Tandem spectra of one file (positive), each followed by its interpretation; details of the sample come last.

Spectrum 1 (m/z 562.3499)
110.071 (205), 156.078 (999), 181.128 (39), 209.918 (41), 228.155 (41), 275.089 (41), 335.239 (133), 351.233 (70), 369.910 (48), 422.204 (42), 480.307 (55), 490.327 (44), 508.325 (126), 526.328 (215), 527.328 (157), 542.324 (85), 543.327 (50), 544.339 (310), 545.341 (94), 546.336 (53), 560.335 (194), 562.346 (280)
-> Likely formula C30H47N3O7 ([M+H]+, ion C30H48N3O7+). Likely class: Steroids and steroid derivatives. RT 3.2 min.
Assigned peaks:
- 110.071: C5H8N3+
- 156.078: C6H10N3O2+
- 335.239: C24H31O+
- 480.307: C25H42N3O6+
- 526.328: C30H44N3O5+
- 544.339: C30H46N3O6+
- 562.346: C30H48N3O7+ precursor
Ranked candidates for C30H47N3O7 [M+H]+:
- CC(CCC(=O)NC(Cc1cnc[nH]1)C(=O)O)C1CCC2C3C(O)C(O)C4CC(O)CCC4(C)C3CC(O)C12C (in silico) (0.13)
- CC(CCC(=O)NC(Cc1cnc[nH]1)C(=O)O)C1CCC2C3C(O)C(O)C4CC(O)C(O)CC4(C)C3CCC12C (in silico) (0.05)
- CC(CCC(=O)NC(Cc1cnc[nH]1)C(=O)O)C1CCC2C3C(O)CC4CC(O)C(O)CC4(C)C3CC(O)C12C (in silico) (0.04)
- not listed (0.78)

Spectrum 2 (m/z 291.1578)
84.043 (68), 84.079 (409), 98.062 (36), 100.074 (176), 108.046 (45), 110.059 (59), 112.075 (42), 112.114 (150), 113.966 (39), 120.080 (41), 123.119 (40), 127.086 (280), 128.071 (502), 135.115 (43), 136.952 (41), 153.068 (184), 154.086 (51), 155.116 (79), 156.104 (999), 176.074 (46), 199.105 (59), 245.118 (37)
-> Composition C12H23N2O6+; not identified further. Likely class: Carboxylic acids and derivatives. RT 3.2 min.
Assigned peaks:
- 108.046: C6H6NO+
- 112.075: C6H10NO+
- 112.114: C7H14N+
- 120.080: C8H10N+
- 127.086: C6H11N2O+
- 128.071: C6H10NO2+
- 135.115: C5H15N2O2+
- 153.068: C7H9N2O2+
- 156.104: C8H14NO2+

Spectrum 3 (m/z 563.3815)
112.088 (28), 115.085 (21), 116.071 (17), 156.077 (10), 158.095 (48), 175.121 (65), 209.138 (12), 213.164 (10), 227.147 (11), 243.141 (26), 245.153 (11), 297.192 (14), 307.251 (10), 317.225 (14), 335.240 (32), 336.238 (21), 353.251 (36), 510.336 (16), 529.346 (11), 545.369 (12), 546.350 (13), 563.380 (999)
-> Likely formula C30H50N4O6 ([M+H]+, ion C30H51N4O6+). Likely class: Steroids and steroid derivatives. RT 3.4 min.
Assigned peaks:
- 112.088: C5H10N3+
- 116.071: C5H10NO2+
- 156.077: C6H10N3O2+
- 175.121: C6H15N4O2+
- 213.164: C16H21+
- 243.141: C16H19O2+
- 317.225: C19H29N2O2+
- 336.238: C16H34NO6+
- 353.251: C24H33O2+
- 510.336: C30H44N3O4+
- 529.346: C29H45N4O5+
- 545.369: C30H49N4O5+
- 563.380: C30H51N4O6+ precursor
Ranked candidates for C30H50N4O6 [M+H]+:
- CC(CCC(=O)NC(CCCN=C(N)N)C(=O)O)C1CCC2C3C(O)CC4CC(O)CCC4(C)C3CC(=O)C12C (in silico) (0.12)
- not listed (0.88)

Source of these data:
Acquired on: maXis
Sample metadata: material: synthetic conjugated bile acid mixture (bile acids CA, CDCA, DCA, HDCA, UDCA, muricholic acids with amino acids); method: maXis Q-ToF LC-MS/MS; run type: standard
Study: Synthetic Conjugated Bile Acid Mixtures qtof
Accession: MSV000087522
